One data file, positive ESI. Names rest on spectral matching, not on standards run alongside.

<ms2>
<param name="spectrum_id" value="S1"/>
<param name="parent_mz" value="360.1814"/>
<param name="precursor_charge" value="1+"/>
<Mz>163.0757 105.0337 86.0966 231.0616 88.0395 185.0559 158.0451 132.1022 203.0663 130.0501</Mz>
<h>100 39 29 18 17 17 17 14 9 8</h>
<ion>"C10H11O2+" "C7H5O+" "C5H12N+" "" "C3H6NO2+" "" "C6H8NO4+" "C6H14NO2+" "" "C5H8NO3+"</ion>
</ms2>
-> Ion formula C20H26NO5+; adduct and structure open. Estimated probability 0.95. It comes off at 51 s.
Chance of each structure for C20H22O5 [M+NH4]+: 22% Di(propylene glycol) dibenzoate, CC(COCC(C)OC(=O)c1ccccc1)OC(=O)c1ccccc1; 78% other

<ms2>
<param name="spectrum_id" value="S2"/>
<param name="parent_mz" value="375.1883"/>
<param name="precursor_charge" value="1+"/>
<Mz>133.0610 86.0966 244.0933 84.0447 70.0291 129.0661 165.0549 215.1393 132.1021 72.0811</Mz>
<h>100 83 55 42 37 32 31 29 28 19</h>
<ion>"C4H9N2O3+" "C5H12N+" "C9H14N3O5+" "C4H6NO+" "C3H4NO+" "C5H9N2O2+" "C9H9O3+" "C10H19N2O3+" "C6H14NO2+" "C4H10N+"</ion>
</ms2>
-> C15H27N4O7+; most likely C15H26N4O7 as [M+H]+. No structure assigned. Estimated probability 0.96. It comes off at 52 s.

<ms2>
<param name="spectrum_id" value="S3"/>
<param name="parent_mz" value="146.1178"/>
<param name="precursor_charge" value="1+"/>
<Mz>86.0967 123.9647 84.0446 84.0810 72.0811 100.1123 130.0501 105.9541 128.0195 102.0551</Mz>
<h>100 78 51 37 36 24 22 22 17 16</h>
<ion>"C5H12N+ loss of C2H4O2" "" "C4H6NO+ loss of C3H10O" "C5H10N+ loss of C2H6O2" "C4H10N+ loss of C3H6O2" "C6H14N+ loss of CH2O2" "" "" "" "C4H8NO2+ loss of C3H8"</ion>
</ms2>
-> Ion formula C7H16NO2+; adduct and structure open. Estimated probability 1.00. It comes off at 52 s.

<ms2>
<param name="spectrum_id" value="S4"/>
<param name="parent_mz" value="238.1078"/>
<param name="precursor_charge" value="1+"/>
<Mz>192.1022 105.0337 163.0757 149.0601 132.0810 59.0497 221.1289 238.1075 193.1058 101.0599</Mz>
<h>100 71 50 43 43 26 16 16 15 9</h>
<ion>"C11H14NO2+ loss of CH2O2" "C7H5O+" "C10H11O2+ loss of C2H5NO2" "C9H9O2+ loss of C3H7NO2" "C9H10N+" "C3H7O+" "" "C12H16NO4+ (precursor)" "" "C5H9O2+"</ion>
</ms2>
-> C12H16NO4+; most likely C12H15NO4 as [M+H]+. No structure assigned. Likely class: Carboxylic acids and derivatives. Estimated probability 0.97. It comes off at 54 s.

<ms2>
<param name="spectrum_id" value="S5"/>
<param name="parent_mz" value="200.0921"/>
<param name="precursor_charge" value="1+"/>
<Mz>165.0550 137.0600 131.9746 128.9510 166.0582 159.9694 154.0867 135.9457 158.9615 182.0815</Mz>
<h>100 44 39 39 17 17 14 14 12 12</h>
<ion>"C9H9O3+ loss of H2O + NH3" "C8H9O2+ loss of CH5NO2" "" "" "" "" "C8H12NO2+ loss of CH2O2" "" "" "C9H12NO3+ loss of H2O"</ion>
</ms2>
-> Ion formula C9H14NO4+; adduct and structure open. Estimated probability 1.00. It comes off at 58 s.

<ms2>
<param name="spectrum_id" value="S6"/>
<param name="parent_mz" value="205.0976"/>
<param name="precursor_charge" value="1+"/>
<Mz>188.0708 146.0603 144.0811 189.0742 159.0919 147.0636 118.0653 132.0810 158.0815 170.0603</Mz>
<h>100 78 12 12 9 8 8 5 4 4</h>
<ion>"C11H10NO2+ loss of NH3" "C9H8NO+ loss of C2H5NO" "C10H10N+ loss of CH3NO2" "" "C10H11N2+ loss of CH2O2" "" "C8H8N+ loss of C3H5NO2" "C9H10N+ loss of C2H3NO2" "" "C11H8NO+ loss of H2O + NH3"</ion>
</ms2>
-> C11H12N2O2, seen as [M+H]+. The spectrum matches Tryptophan, NC(Cc1c[nH]c2ccccc12)C(=O)O (MSI level 2). The spectrum does not separate it from O=C(O)CNCc1c[nH]c2ccccc12. Compound class: Organoheterocyclic compounds > Indoles and derivatives. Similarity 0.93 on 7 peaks. It comes off at 58 s.

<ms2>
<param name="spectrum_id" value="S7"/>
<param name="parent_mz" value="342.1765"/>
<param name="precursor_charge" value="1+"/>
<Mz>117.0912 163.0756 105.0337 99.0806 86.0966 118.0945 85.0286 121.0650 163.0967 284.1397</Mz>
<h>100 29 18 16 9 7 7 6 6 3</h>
<ion>"C6H13O2+" "C10H11O2+" "C7H5O+" "C6H11O+" "" "" "C4H5O2+" "C8H9O+" "C7H15O4+" ""</ion>
</ms2>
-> C13H28NO9+; most likely C13H24O9 as [M+NH4]+. No structure assigned. Estimated probability 0.97. It comes off at 62 s.

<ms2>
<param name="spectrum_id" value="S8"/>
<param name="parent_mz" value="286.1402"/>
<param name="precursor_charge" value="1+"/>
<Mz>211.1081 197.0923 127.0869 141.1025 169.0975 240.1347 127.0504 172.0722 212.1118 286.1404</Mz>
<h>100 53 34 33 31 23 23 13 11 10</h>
<ion>"C10H15N2O3+ loss of C2H5NO2" "C9H13N2O3+ loss of C3H7NO2" "C6H11N2O+" "C7H13N2O+" "C8H13N2O2+" "C11H18N3O3+ loss of CH2O2" "C5H7N2O2+" "C6H10N3O3+" "" "C12H20N3O5+ (precursor)"</ion>
</ms2>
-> Ion formula probably C12H20N3O5+. Estimated probability 0.78. It comes off at 62 s.

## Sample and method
Organism or sample type: Mus musculus
Acquired on: Q Exactive
Method: C18 positive mode DDA Q Exactive
Material: feces
Dataset: Maternal Infant Mouse Antibiotics
Repository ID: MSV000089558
